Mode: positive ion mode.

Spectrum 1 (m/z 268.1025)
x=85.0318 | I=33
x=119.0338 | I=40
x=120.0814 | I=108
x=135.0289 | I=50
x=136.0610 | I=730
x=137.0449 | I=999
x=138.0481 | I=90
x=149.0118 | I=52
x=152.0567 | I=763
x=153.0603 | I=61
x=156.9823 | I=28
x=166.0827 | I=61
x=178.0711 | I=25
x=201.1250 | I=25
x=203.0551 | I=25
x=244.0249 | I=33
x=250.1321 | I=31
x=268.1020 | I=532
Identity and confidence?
Likely formula C10H13N5O4 ([M+H]+, ion C10H14N5O4+). Class: Purine nucleosides. Estimated probability 0.94. tR 54 s.
Candidates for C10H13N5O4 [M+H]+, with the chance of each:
  0.14 2'-Deoxyguanosine, N=c1nc(O)c2ncn(C3CC(O)C(CO)O3)c2[nH]1
  0.86 none of these
Assigned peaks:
  m/z 268.1020 C10H14N5O4+ precursor
  m/z 152.0567 C5H6N5O+
  m/z 137.0449 C5H5N4O+
  m/z 136.0610 C5H6N5+
  m/z 135.0289 C5H3N4O+
  m/z 120.0814 C8H10N+

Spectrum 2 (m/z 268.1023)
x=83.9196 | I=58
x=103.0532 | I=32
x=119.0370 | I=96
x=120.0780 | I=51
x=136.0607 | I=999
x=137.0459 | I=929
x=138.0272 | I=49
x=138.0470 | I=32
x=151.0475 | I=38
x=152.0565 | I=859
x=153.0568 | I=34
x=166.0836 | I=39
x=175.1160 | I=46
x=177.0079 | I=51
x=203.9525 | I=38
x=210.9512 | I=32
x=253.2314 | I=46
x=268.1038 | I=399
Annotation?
Likely formula C10H13N5O4 ([M+H]+, ion C10H14N5O4+). Class: Purine nucleosides. Estimated probability 0.95. tR 53 s.
Candidates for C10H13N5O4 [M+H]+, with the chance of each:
  0.14 2'-Deoxyguanosine, N=c1nc(O)c2ncn(C3CC(O)C(CO)O3)c2[nH]1
  0.86 none of these
Assigned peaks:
  m/z 268.1038 C10H14N5O4+ precursor
  m/z 152.0565 C5H6N5O+
  m/z 137.0459 C5H5N4O+
  m/z 136.0607 C5H6N5+

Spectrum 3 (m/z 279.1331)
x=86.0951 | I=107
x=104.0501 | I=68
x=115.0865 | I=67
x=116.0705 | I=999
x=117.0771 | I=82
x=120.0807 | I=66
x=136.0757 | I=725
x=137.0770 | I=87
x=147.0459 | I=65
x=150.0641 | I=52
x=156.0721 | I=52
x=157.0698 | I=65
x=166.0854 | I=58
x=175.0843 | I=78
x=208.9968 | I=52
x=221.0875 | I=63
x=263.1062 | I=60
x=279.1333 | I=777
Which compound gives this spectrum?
[M+H]+ of C14H18N2O4. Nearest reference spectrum tyrosyl-proline, C(c1ccc(O)cc1)C(N)C(=O)N1CCCC1C(=O)O; the fit is partial, so an isomer is as likely. Compound class: Carboxylic acids and derivatives. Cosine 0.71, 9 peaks. tR 103 s.
Assigned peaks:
  m/z 279.1333 C14H19N2O4+ precursor
  m/z 136.0757 C8H10NO+
  m/z 120.0807 C8H10N+
  m/z 116.0705 C5H10NO2+
  m/z 104.0501 C7H6N+
  m/z 86.0951 C5H12N+

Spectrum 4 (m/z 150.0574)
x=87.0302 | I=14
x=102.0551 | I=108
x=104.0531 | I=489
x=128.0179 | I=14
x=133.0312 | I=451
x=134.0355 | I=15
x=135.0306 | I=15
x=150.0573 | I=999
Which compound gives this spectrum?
[M+H]+ of C5H11NO2S: Methionine, CSCCC(N)C(=O)O. Class: Carboxylic acids and derivatives. Estimated probability 0.91. tR 20 s.
Candidates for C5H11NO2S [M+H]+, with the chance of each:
  0.91 Methionine, CSCCC(N)C(=O)O
  0.09 none of these
Assigned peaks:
  m/z 150.0573 C5H12NO2S+ precursor
  m/z 133.0312 C5H9O2S+ (loss of NH3)
  m/z 104.0531 C4H10NS+ (loss of CH2O2)
  m/z 102.0551 C4H8NO2+ (loss of CH4S)

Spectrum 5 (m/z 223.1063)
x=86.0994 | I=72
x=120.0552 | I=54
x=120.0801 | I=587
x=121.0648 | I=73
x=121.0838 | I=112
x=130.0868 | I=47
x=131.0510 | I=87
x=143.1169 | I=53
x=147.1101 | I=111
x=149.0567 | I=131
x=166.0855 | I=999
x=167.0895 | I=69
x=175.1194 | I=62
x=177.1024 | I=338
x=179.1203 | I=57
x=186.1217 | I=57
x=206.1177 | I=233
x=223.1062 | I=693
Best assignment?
Glycyl-phenylalanine, NCC(=O)NC(Cc1ccccc1)C(=O)O or a close isomer (C11H14N2O3, [M+H]+). Class: Carboxylic acids and derivatives. Estimated probability 0.92. tR 100 s.
Candidates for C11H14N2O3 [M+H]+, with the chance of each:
  0.92 Glycyl-phenylalanine, NCC(=O)NC(Cc1ccccc1)C(=O)O
  0.08 none of these
Assigned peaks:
  m/z 223.1062 C11H15N2O3+ precursor
  m/z 177.1024 C10H13N2O+ (loss of CH2O2)
  m/z 166.0855 C9H12NO2+ (loss of C2H3NO)
  m/z 130.0868 C6H12NO2+ (loss of C5H3NO)
  m/z 121.0648 C8H9O+
  m/z 120.0801 C8H10N+

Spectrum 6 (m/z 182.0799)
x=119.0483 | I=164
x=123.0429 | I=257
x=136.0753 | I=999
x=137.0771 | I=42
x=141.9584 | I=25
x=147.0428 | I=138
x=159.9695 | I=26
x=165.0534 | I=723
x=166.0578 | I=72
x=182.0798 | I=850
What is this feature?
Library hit: Tyrosine; C9H11NO3; [M+H]+; NC(Cc1ccc(O)cc1)C(=O)O. No standard was run, so an isomer is possible. Class: Organic acids and derivatives / Carboxylic acids and derivatives. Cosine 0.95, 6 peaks. tR 21 s.
Assigned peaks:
  m/z 182.0798 C9H12NO3+ precursor
  m/z 165.0534 C9H9O3+ (loss of NH3)
  m/z 147.0428 C9H7O2+ (loss of H2O + NH3)
  m/z 136.0753 C8H10NO+ (loss of CH2O2)
  m/z 123.0429 C7H7O2+ (loss of C2H5NO)
  m/z 119.0483 C8H7O+ (loss of CH5NO2)

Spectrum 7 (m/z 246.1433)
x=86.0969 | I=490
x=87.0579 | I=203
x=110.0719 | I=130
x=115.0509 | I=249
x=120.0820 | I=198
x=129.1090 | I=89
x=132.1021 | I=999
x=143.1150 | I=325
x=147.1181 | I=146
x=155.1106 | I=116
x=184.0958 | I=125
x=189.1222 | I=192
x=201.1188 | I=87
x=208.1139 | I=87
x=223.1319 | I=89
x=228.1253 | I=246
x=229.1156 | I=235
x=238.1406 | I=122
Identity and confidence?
Likely formula C10H19N3O4 ([M+H]+, ion C10H20N3O4+). Class: Carboxylic acids and derivatives. Estimated probability 0.91. tR 96 s.
Candidates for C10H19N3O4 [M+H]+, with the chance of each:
  0.14 Gly-Gly-Leu, CC(C)CC(NC(=O)CNC(=O)CN)C(=O)O
  0.08 Gly-Gly-Ile, CCC(C)C(NC(=O)CNC(=O)CN)C(=O)O
  0.03 2-[[2-[(2-aminoacetyl)amino]acetyl]amino]hexanoic acid, CCCCC(NC(=O)CNC(=O)CN)C(=O)O
  0.75 none of these
Assigned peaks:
  m/z 229.1156 C10H17N2O4+ (loss of NH3)
  m/z 189.1222 C8H17N2O3+ (loss of C2H3NO)
  m/z 184.0958 C9H14NO3+ (loss of CH6N2O)
  m/z 132.1021 C6H14NO2+
  m/z 115.0509 C4H7N2O2+
  m/z 86.0969 C5H12N+

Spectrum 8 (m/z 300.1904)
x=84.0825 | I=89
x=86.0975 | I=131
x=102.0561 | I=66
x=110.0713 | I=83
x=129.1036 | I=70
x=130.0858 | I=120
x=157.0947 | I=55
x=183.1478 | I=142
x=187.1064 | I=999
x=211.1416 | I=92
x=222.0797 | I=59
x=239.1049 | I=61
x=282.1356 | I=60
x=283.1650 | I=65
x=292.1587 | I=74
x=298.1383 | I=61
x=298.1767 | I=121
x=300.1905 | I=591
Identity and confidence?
Likely formula C14H25N3O4 ([M+H]+, ion C14H26N3O4+). Estimated probability 0.94. tR 104 s.
Candidates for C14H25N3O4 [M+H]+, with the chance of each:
  0.38 Ile-Pro-Ala, CCC(C)C(N)C(=O)N1CCCC1C(=O)NC(C)C(=O)O
  0.18 Leu-Pro-Ala, CC(C)CC(N)C(=O)N1CCCC1C(=O)NC(C)C(=O)O
  0.44 none of these
Assigned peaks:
  m/z 300.1905 C14H26N3O4+ precursor
  m/z 283.1650 C14H23N2O4+ (loss of NH3)
  m/z 211.1416 C11H19N2O2+ (loss of C3H7NO2)
  m/z 187.1064 C8H15N2O3+
  m/z 183.1478 C10H19N2O+
  m/z 130.0858 C6H12NO2+
  m/z 110.0713 C5H8N3+

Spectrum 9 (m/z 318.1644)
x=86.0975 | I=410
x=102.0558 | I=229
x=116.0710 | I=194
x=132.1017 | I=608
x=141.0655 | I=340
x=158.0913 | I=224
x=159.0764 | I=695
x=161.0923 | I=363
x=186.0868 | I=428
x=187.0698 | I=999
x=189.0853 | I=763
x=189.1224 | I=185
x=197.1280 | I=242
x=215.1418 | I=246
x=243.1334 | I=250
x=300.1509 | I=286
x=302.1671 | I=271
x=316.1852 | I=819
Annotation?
Likely formula C13H23N3O6 ([M+H]+, ion C13H24N3O6+). Estimated probability 0.97. tR 101 s.
Assigned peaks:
  m/z 243.1334 C11H19N2O4+ (loss of C2H5NO2)
  m/z 197.1280 C10H17N2O2+
  m/z 189.1224 C8H17N2O3+
  m/z 189.0853 C7H13N2O4+
  m/z 187.0698 C7H11N2O4+
  m/z 186.0868 C7H12N3O3+
  m/z 161.0923 C6H13N2O3+
  m/z 159.0764 C6H11N2O3+
  m/z 158.0913 C6H12N3O2+
  m/z 141.0655 C6H9N2O2+
  m/z 132.1017 C6H14NO2+
  m/z 116.0710 C5H10NO2+
  m/z 102.0558 C4H8NO2+

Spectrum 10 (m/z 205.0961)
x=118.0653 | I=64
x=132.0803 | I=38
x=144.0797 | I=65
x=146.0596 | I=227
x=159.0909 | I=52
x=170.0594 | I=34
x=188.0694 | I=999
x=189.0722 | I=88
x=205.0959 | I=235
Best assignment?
Putatively Tryptophan (C11H12N2O2, [M+H]+): NC(Cc1c[nH]c2ccccc12)C(=O)O The spectrum does not separate it from O=C(O)CNCc1c[nH]c2ccccc12. Class: Organoheterocyclic compounds / Indoles and derivatives. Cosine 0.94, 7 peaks. tR 101 s.
Assigned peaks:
  m/z 205.0959 C11H13N2O2+ precursor
  m/z 188.0694 C11H10NO2+ (loss of NH3)
  m/z 170.0594 C11H8NO+ (loss of H2O + NH3)
  m/z 159.0909 C10H11N2+ (loss of CH2O2)
  m/z 146.0596 C9H8NO+ (loss of C2H5NO)
  m/z 144.0797 C10H10N+ (loss of CH3NO2)
  m/z 132.0803 C9H10N+ (loss of C2H3NO2)
  m/z 118.0653 C8H8N+ (loss of C3H5NO2)

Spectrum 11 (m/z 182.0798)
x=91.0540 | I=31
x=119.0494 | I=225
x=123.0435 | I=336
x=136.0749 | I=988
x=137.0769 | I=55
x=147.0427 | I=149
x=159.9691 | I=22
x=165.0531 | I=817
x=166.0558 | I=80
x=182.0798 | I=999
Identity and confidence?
Tyrosine, C9H11NO3, [M+H]+, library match (level 2). SMILES NC(Cc1ccc(O)cc1)C(=O)O Stereochemistry is not determined. Compound class: Carboxylic acids and derivatives. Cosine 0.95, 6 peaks. tR 20 s.
Assigned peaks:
  m/z 182.0798 C9H12NO3+ precursor
  m/z 165.0531 C9H9O3+ (loss of NH3)
  m/z 147.0427 C9H7O2+ (loss of H2O + NH3)
  m/z 136.0749 C8H10NO+ (loss of CH2O2)
  m/z 123.0435 C7H7O2+ (loss of C2H5NO)
  m/z 119.0494 C8H7O+ (loss of CH5NO2)
  m/z 91.0540 C7H7+ (loss of C2H5NO3)

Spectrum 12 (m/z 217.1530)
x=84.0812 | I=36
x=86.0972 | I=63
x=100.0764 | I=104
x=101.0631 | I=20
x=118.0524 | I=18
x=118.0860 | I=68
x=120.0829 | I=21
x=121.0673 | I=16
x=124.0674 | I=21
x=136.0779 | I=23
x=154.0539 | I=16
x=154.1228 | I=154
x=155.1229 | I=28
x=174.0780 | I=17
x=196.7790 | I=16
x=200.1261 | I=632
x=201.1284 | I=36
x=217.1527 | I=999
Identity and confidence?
Likely formula C10H20N2O3 ([M+H]+, ion C10H21N2O3+). Class: Carboxylic acids and derivatives. Estimated probability 0.95. tR 94 s.
Candidates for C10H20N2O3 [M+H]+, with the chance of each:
  0.14 2-(5-aminopentanoylamino)-3-methylbutanoic acid, CC(C)C(NC(=O)CCCCN)C(=O)O
  0.86 none of these
Assigned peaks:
  m/z 217.1527 C10H21N2O3+ precursor
  m/z 200.1261 C10H18NO3+ (loss of NH3)
  m/z 154.1228 C9H16NO+ (loss of CH5NO2)
  m/z 118.0860 C5H12NO2+ (loss of C5H9NO)
  m/z 100.0764 C5H10NO+
  m/z 86.0972 C5H12N+
  m/z 84.0812 C5H10N+

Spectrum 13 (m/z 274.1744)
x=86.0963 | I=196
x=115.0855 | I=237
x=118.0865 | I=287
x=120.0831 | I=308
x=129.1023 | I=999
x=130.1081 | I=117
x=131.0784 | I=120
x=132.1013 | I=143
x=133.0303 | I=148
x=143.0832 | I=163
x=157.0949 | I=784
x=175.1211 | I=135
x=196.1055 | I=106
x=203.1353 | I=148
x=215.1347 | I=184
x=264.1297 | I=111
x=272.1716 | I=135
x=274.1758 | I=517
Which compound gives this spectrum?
Likely formula C12H23N3O4 ([M+H]+, ion C12H24N3O4+). Estimated probability 0.94. tR 105 s.
Assigned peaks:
  m/z 274.1758 C12H24N3O4+ precursor
  m/z 196.1055 C9H14N3O2+ (loss of C3H10O2)
  m/z 175.1211 C11H15N2+ (loss of CH9NO4)
  m/z 157.0949 C7H13N2O2+
  m/z 132.1013 C6H14NO2+
  m/z 129.1023 C6H13N2O+
  m/z 118.0865 C5H12NO2+
  m/z 115.0855 C5H11N2O+
  m/z 86.0963 C5H12N+

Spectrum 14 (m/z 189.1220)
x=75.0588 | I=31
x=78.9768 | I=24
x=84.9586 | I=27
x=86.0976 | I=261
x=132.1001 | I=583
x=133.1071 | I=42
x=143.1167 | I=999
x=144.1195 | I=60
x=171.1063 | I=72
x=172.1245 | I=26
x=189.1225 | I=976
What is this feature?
Level 2: Gly-Leu | C8H16N2O3 | [M+H]+ | CC(C)CC(NC(=O)CN)C(=O)O A positional isomer or stereoisomer could give the same spectrum. Compound class: Organic acids and derivatives / Carboxylic acids and derivatives. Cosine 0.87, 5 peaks. tR 78 s.
Assigned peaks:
  m/z 189.1225 C8H17N2O3+ precursor
  m/z 143.1167 C7H15N2O+ (loss of CH2O2)
  m/z 132.1001 C6H14NO2+ (loss of C2H3NO)

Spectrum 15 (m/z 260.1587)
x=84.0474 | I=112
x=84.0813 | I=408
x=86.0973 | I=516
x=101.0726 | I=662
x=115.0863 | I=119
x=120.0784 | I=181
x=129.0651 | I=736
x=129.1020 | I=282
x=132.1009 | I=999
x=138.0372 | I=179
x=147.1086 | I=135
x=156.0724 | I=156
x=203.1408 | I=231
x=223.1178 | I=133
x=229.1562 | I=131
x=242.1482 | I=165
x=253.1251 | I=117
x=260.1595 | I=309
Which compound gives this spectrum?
Likely formula C11H21N3O4 ([M+H]+, ion C11H22N3O4+). Class: Carboxylic acids and derivatives. Estimated probability 0.92. tR 102 s.
Assigned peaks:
  m/z 260.1595 C11H22N3O4+ precursor
  m/z 242.1482 C11H20N3O3+ (loss of H2O)
  m/z 132.1009 C6H14NO2+
  m/z 129.1020 C6H13N2O+
  m/z 129.0651 C5H9N2O2+
  m/z 115.0863 C5H11N2O+
  m/z 86.0973 C5H12N+
  m/z 84.0813 C5H10N+

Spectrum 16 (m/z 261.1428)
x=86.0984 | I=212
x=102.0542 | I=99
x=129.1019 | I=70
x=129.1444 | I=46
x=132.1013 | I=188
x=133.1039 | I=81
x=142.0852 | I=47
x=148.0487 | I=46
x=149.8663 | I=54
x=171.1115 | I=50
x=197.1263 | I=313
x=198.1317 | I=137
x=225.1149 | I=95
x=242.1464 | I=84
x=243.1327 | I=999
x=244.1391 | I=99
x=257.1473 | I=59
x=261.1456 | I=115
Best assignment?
Likely formula C11H20N2O5 ([M+H]+, ion C11H21N2O5+). Class: Carboxylic acids and derivatives. Estimated probability 0.94. tR 88 s.
Candidates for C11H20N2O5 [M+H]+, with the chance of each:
  0.17 Glu-Leu, CC(C)CC(NC(=O)C(N)CCC(=O)O)C(=O)O
  0.14 glutamylisoleucine, CCC(C)C(NC(=O)C(N)CCC(=O)O)C(=O)O
  0.05 gamma-Glutamylleucine, CC(C)CC(NC(=O)CCC(N)C(=O)O)C(=O)O
  0.64 none of these
Assigned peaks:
  m/z 261.1456 C11H21N2O5+ precursor
  m/z 243.1327 C11H19N2O4+ (loss of H2O)
  m/z 197.1263 C10H17N2O2+ (loss of CH2O2 + H2O)
  m/z 171.1115 C8H15N2O2+ (loss of C3H6O3)
  m/z 142.0852 C7H12NO2+
  m/z 132.1013 C6H14NO2+
  m/z 129.1019 C6H13N2O+
  m/z 102.0542 C4H8NO2+

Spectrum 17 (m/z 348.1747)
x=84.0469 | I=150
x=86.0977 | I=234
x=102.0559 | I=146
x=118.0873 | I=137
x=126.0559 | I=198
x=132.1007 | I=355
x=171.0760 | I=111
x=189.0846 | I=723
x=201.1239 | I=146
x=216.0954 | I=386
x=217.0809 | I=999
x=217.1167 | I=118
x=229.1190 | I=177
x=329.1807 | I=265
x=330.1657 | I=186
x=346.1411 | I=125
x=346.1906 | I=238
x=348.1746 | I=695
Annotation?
Likely formula C14H25N3O7 ([M+H]+, ion C14H26N3O7+). Estimated probability 0.94. tR 104 s.
Assigned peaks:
  m/z 348.1746 C14H26N3O7+ precursor
  m/z 330.1657 C14H24N3O6+ (loss of H2O)
  m/z 217.1167 C9H17N2O4+
  m/z 217.0809 C8H13N2O5+
  m/z 216.0954 C8H14N3O4+
  m/z 201.1239 C9H17N2O3+
  m/z 189.0846 C7H13N2O4+
  m/z 171.0760 C7H11N2O3+
  m/z 132.1007 C6H14NO2+

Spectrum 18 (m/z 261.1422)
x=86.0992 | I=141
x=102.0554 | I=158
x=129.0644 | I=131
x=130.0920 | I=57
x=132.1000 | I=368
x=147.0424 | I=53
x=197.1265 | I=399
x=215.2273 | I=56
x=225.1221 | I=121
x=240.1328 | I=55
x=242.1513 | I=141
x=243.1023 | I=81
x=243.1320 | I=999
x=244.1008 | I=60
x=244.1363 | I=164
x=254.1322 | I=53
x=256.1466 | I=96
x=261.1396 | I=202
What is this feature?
Likely formula C11H20N2O5 ([M+H]+, ion C11H21N2O5+). Class: Carboxylic acids and derivatives. Estimated probability 0.94. tR 89 s.
Candidates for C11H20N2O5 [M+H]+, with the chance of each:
  0.17 Glu-Leu, CC(C)CC(NC(=O)C(N)CCC(=O)O)C(=O)O
  0.14 glutamylisoleucine, CCC(C)C(NC(=O)C(N)CCC(=O)O)C(=O)O
  0.05 gamma-Glutamylleucine, CC(C)CC(NC(=O)CCC(N)C(=O)O)C(=O)O
  0.64 none of these
Assigned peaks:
  m/z 243.1320 C11H19N2O4+ (loss of H2O)
  m/z 225.1221 C11H17N2O3+ (loss of 2 H2O)
  m/z 197.1265 C10H17N2O2+ (loss of CH2O2 + H2O)
  m/z 147.0424 C9H7O2+
  m/z 132.1000 C6H14NO2+
  m/z 129.0644 C5H9N2O2+
  m/z 102.0554 C4H8NO2+

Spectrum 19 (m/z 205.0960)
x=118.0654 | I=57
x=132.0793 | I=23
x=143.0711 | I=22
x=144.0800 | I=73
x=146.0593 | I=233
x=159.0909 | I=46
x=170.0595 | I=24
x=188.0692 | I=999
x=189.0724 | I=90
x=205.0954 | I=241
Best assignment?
Putatively Tryptophan (C11H12N2O2, [M+H]+): C(=O)(O)C(N)Cc1c[nH]c2ccccc12 Alternative with the same formula: O=C(O)CNCc1c[nH]c2ccccc12. Belongs to Organoheterocyclic compounds > Indoles and derivatives. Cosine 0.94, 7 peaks. tR 100 s.
Assigned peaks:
  m/z 205.0954 C11H13N2O2+ precursor
  m/z 188.0692 C11H10NO2+ (loss of NH3)
  m/z 170.0595 C11H8NO+ (loss of H2O + NH3)
  m/z 159.0909 C10H11N2+ (loss of CH2O2)
  m/z 146.0593 C9H8NO+ (loss of C2H5NO)
  m/z 144.0800 C10H10N+ (loss of CH3NO2)
  m/z 132.0793 C9H10N+ (loss of C2H3NO2)
  m/z 118.0654 C8H8N+ (loss of C3H5NO2)

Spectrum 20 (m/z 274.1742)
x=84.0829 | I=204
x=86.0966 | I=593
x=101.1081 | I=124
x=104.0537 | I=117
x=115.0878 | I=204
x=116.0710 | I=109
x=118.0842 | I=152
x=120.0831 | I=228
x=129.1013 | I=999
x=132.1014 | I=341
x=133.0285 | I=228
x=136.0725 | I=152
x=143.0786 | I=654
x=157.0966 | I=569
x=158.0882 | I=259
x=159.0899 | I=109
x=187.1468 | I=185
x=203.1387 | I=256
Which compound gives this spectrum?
Likely formula C12H23N3O4 ([M+H]+, ion C12H24N3O4+). Estimated probability 0.95. tR 107 s.
Assigned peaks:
  m/z 203.1387 C9H19N2O3+ (loss of C3H5NO)
  m/z 157.0966 C7H13N2O2+
  m/z 133.0285 C8H5O2+
  m/z 132.1014 C6H14NO2+
  m/z 129.1013 C6H13N2O+
  m/z 118.0842 C5H12NO2+
  m/z 116.0710 C5H10NO2+
  m/z 101.1081 C5H13N2+
  m/z 86.0966 C5H12N+

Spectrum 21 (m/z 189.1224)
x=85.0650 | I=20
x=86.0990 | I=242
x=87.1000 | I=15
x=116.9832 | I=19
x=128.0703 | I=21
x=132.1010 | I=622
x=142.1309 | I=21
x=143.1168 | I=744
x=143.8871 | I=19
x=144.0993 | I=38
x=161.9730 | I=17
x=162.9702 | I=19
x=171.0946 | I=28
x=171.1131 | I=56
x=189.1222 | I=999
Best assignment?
Likely formula C8H16N2O3 ([M+H]+, ion C8H17N2O3+). Class: Carboxylic acids and derivatives. Estimated probability 0.92. tR 77 s.
Candidates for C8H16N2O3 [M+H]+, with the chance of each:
  0.15 Gly-Ile, CCC(C)C(NC(=O)CN)C(=O)O
  0.12 Gly-Leu, CC(C)CC(NC(=O)CN)C(=O)O
  0.73 none of these
Assigned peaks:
  m/z 189.1222 C8H17N2O3+ precursor
  m/z 171.1131 C8H15N2O2+ (loss of H2O)
  m/z 143.1168 C7H15N2O+ (loss of CH2O2)
  m/z 132.1010 C6H14NO2+ (loss of C2H3NO)

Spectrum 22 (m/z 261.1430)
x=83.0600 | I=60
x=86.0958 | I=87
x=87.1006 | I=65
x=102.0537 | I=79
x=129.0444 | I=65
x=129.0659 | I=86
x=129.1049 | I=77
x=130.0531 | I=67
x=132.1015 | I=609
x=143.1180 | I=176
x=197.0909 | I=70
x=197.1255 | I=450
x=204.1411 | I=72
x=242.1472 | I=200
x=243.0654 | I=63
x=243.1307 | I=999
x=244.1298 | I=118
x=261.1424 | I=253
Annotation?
Likely formula C11H20N2O5 ([M+H]+, ion C11H21N2O5+). Class: Carboxylic acids and derivatives. Estimated probability 0.93. tR 90 s.
Candidates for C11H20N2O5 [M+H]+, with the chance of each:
  0.17 Glu-Leu, CC(C)CC(NC(=O)C(N)CCC(=O)O)C(=O)O
  0.14 glutamylisoleucine, CCC(C)C(NC(=O)C(N)CCC(=O)O)C(=O)O
  0.05 gamma-Glutamylleucine, CC(C)CC(NC(=O)CCC(N)C(=O)O)C(=O)O
  0.64 none of these
Assigned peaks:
  m/z 261.1424 C11H21N2O5+ precursor
  m/z 243.1307 C11H19N2O4+ (loss of H2O)
  m/z 197.0909 C9H13N2O3+ (loss of C2H8O2)
  m/z 143.1180 C7H15N2O+
  m/z 132.1015 C6H14NO2+
  m/z 129.0659 C5H9N2O2+
  m/z 129.0444 C8H5N2+
  m/z 102.0537 C4H8NO2+
  m/z 86.0958 C5H12N+
  m/z 83.0600 C4H7N2+

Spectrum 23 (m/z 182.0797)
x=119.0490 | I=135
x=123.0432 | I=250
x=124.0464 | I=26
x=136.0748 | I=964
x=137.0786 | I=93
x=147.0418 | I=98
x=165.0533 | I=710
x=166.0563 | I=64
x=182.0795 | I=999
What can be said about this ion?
Neutral formula C9H11NO3 ([M+H]+); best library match Tyrosine, SMILES NC(Cc1ccc(O)cc1)C(=O)O. Compound class: Organic acids and derivatives > Carboxylic acids and derivatives. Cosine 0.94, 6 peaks. tR 19 s.
Assigned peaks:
  m/z 182.0795 C9H12NO3+ precursor
  m/z 165.0533 C9H9O3+ (loss of NH3)
  m/z 147.0418 C9H7O2+ (loss of H2O + NH3)
  m/z 136.0748 C8H10NO+ (loss of CH2O2)
  m/z 123.0432 C7H7O2+ (loss of C2H5NO)
  m/z 119.0490 C8H7O+ (loss of CH5NO2)

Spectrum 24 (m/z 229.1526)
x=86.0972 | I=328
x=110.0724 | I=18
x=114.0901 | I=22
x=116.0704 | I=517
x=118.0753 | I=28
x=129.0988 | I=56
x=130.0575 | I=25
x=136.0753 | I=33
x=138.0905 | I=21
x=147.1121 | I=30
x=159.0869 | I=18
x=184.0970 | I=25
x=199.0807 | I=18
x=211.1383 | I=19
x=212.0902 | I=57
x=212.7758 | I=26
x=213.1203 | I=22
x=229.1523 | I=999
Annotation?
Likely formula C11H20N2O3 ([M+H]+, ion C11H21N2O3+). Class: Carboxylic acids and derivatives. Estimated probability 0.94. tR 106 s.
Candidates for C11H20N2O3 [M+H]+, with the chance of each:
  0.17 H-Ile-Pro-OH, CCC(C)C(N)C(=O)N1CCCC1C(=O)O
  0.14 Leucylproline, CC(C)CC(N)C(=O)N1CCCC1C(=O)O
  0.69 none of these
Assigned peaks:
  m/z 229.1523 C11H21N2O3+ precursor
  m/z 213.1203 C10H17N2O3+ (loss of CH4)
  m/z 184.0970 C9H14NO3+ (loss of C2H7N)
  m/z 147.1121 C6H15N2O2+ (loss of C5H6O)
  m/z 138.0905 C8H12NO+ (loss of C3H9NO2)
  m/z 136.0753 C8H10NO+ (loss of C3H11NO2)
  m/z 116.0704 C5H10NO2+
  m/z 114.0901 C6H12NO+
  m/z 86.0972 C5H12N+

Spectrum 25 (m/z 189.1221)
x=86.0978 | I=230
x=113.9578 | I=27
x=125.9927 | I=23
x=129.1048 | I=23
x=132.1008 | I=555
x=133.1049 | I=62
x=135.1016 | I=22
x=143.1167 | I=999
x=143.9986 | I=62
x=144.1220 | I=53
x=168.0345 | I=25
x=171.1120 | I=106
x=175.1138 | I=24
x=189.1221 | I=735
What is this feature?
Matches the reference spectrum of Gly-Leu. Formula C8H16N2O3, ion [M+H]+, structure CC(C)CC(NC(=O)CN)C(=O)O. No standard was run, so an isomer is possible. (Organic acids and derivatives > Carboxylic acids and derivatives). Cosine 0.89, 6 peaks. tR 76 s.
Assigned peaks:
  m/z 189.1221 C8H17N2O3+ precursor
  m/z 171.1120 C8H15N2O2+ (loss of H2O)
  m/z 143.1167 C7H15N2O+ (loss of CH2O2)
  m/z 132.1008 C6H14NO2+ (loss of C2H3NO)

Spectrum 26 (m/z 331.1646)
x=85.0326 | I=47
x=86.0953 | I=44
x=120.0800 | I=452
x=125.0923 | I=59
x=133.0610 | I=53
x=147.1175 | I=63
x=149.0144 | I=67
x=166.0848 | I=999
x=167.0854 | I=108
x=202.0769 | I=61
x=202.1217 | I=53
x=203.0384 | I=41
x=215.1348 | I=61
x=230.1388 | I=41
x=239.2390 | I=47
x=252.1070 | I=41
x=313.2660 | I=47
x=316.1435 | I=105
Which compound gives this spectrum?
Ion formula C18H23N2O4+; adduct and structure open. Class: Carboxylic acids and derivatives. Estimated probability 0.95. tR 71 s.
Assigned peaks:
  m/z 202.1217 C13H16NO+
  m/z 166.0848 C9H12NO2+
  m/z 133.0610 C4H9N2O3+
  m/z 120.0800 C8H10N+
  m/z 86.0953 C5H12N+

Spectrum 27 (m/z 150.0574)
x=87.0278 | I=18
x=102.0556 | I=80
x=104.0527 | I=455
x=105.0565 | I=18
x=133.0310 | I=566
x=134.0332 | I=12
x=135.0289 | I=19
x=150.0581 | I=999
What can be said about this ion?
[M+H]+ of C5H11NO2S: Methionine, CSCCC(N)C(=O)O. Class: Carboxylic acids and derivatives. Estimated probability 0.91. tR 21 s.
Candidates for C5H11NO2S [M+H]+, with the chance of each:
  0.91 Methionine, CSCCC(N)C(=O)O
  0.09 none of these
Assigned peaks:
  m/z 150.0581 C5H12NO2S+ precursor
  m/z 133.0310 C5H9O2S+ (loss of NH3)
  m/z 104.0527 C4H10NS+ (loss of CH2O2)
  m/z 102.0556 C4H8NO2+ (loss of CH4S)

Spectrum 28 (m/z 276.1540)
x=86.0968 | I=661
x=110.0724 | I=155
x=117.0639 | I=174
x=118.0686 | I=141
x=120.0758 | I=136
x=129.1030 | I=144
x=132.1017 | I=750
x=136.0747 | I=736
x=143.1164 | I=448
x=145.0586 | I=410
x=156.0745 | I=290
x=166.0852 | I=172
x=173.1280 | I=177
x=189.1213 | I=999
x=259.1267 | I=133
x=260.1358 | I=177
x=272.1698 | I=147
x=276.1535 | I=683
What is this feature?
Likely formula C11H21N3O5 ([M+H]+, ion C11H22N3O5+). Estimated probability 0.99. tR 99 s.
Candidates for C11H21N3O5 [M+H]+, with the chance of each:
  0.08 Ser-Gly-Ile, CCC(C)C(NC(=O)CNC(=O)C(N)CO)C(=O)O
  0.04 Ser-Gly-Leu, CC(C)CC(NC(=O)CNC(=O)C(N)CO)C(=O)O
  0.88 none of these
Assigned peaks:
  m/z 276.1535 C11H22N3O5+ precursor
  m/z 259.1267 C11H19N2O5+ (loss of NH3)
  m/z 189.1213 C8H17N2O3+ (loss of C3H5NO2)
  m/z 173.1280 C8H17N2O2+
  m/z 166.0852 C9H12NO2+
  m/z 156.0745 C6H10N3O2+
  m/z 145.0586 C5H9N2O3+
  m/z 143.1164 C7H15N2O+
  m/z 136.0747 C8H10NO+
  m/z 132.1017 C6H14NO2+
  m/z 129.1030 C6H13N2O+
  m/z 120.0758 C3H10N3O2+
  m/z 117.0639 C4H9N2O2+
  m/z 86.0968 C5H12N+

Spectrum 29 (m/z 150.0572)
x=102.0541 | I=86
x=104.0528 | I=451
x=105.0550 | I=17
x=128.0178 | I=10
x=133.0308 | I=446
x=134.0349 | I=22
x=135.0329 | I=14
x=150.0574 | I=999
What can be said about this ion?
[M+H]+ of C5H11NO2S: Methionine, CSCCC(N)C(=O)O. Class: Carboxylic acids and derivatives. Estimated probability 0.91. tR 18 s.
Candidates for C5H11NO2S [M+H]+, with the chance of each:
  0.91 Methionine, CSCCC(N)C(=O)O
  0.09 none of these
Assigned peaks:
  m/z 150.0574 C5H12NO2S+ precursor
  m/z 133.0308 C5H9O2S+ (loss of NH3)
  m/z 104.0528 C4H10NS+ (loss of CH2O2)
  m/z 102.0541 C4H8NO2+ (loss of CH4S)

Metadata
Source: Mus musculus
Acquired on: maXis
Extract: ethanol-water (9:1)
Strain: C57Bl/6
Method: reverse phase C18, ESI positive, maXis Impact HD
Health: FVB, NASH driven HCC
Time: 5 months
Antibiotics: none
Treatment: high-fat diet
Material: feces
Title: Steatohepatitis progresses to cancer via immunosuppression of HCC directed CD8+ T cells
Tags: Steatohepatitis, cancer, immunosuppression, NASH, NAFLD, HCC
